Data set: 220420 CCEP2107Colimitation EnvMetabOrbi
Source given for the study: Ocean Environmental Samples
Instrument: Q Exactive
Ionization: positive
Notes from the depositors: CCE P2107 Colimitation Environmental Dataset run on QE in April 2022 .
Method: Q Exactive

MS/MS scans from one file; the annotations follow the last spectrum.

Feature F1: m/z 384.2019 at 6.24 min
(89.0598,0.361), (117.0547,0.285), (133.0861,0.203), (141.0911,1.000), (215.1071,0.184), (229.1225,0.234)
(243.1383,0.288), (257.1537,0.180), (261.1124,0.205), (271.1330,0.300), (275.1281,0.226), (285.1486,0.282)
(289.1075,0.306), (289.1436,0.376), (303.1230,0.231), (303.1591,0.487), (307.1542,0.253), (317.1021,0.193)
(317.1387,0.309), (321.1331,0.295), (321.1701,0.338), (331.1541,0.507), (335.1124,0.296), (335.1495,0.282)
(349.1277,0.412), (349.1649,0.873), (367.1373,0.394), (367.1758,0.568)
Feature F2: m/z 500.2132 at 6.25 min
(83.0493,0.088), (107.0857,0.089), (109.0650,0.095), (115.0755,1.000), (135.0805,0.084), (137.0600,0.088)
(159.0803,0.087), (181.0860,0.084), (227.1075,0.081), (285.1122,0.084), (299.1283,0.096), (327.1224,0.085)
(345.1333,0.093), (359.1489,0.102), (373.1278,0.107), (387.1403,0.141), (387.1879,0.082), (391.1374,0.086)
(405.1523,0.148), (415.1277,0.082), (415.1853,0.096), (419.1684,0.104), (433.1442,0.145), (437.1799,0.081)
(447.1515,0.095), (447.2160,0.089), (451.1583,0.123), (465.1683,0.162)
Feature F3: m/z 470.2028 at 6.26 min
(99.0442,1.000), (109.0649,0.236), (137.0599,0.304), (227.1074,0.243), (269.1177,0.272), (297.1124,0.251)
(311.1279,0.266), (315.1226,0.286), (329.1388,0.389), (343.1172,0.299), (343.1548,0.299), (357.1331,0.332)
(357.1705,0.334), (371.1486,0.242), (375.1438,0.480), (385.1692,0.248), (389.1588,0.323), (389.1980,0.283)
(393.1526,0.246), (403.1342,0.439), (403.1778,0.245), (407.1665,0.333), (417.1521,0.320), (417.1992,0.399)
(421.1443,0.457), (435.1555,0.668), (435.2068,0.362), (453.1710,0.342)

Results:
F1 (384.2019): Likely formula C19H26O7 ([M+NH4]+, ion C19H30NO7+).
Peaks: m/z 89.0598 C4H9O2+; m/z 117.0547 C5H9O3+; m/z 133.0861 C6H13O3+; m/z 141.0911 C8H13O2+; m/z 243.1383 C16H19O2+; m/z 257.1537 C17H21O2+; m/z 271.1330 C17H19O3+; m/z 275.1281 C16H19O4+; m/z 285.1486 C18H21O3+ (CH9NO4 lost); m/z 289.1075 C16H17O5+ (C3H13NO2 lost); m/z 289.1436 C17H21O4+ (C2H9NO3 lost); m/z 303.1230 C17H19O5+ (C2H11NO2 lost); m/z 303.1591 C18H23O4+ (CH7NO3 lost); m/z 307.1542 C17H23O5+ (C2H7NO2 lost); m/z 317.1387 C18H21O5+ (CH9NO2 lost); m/z 321.1331 C17H21O6+ (C2H9NO lost); m/z 321.1701 C18H25O5+ (CH5NO2 lost); m/z 331.1541 C19H23O5+ (2 H2O + NH3 lost); m/z 335.1495 C18H23O6+ (CH7NO lost); m/z 349.1649 C19H25O6+ (H2O + NH3 lost); m/z 367.1758 C19H27O7+ (NH3 lost)
F2 (500.2132): Likely formula C23H30O11 ([M+NH4]+, ion C23H34NO11+).
Peaks: m/z 83.0493 C5H7O+; m/z 107.0857 C8H11+; m/z 109.0650 C7H9O+; m/z 115.0755 C6H11O2+; m/z 135.0805 C9H11O+; m/z 137.0600 C8H9O2+; m/z 159.0803 C11H11O+; m/z 181.0860 C10H13O3+; m/z 227.1075 C15H15O2+; m/z 359.1489 C20H23O6+; m/z 373.1278 C20H21O7+; m/z 437.1799 C22H29O9+ (CH5NO2 lost)
F3 (470.2028): Ion formula C22H32NO10+; adduct and structure open.
Peaks: m/z 99.0442 C5H7O2+; m/z 109.0649 C7H9O+; m/z 137.0599 C8H9O2+; m/z 227.1074 C15H15O2+; m/z 311.1279 C19H19O4+; m/z 329.1388 C19H21O5+; m/z 343.1172 C19H19O6+; m/z 343.1548 C20H23O5+; m/z 357.1331 C20H21O6+; m/z 357.1705 C21H25O5+; m/z 371.1486 C21H23O6+ (CH9NO4 lost); m/z 375.1438 C20H23O7+ (C2H9NO3 lost); m/z 389.1588 C21H25O7+ (CH7NO3 lost); m/z 417.1992 C19H31NO9+•
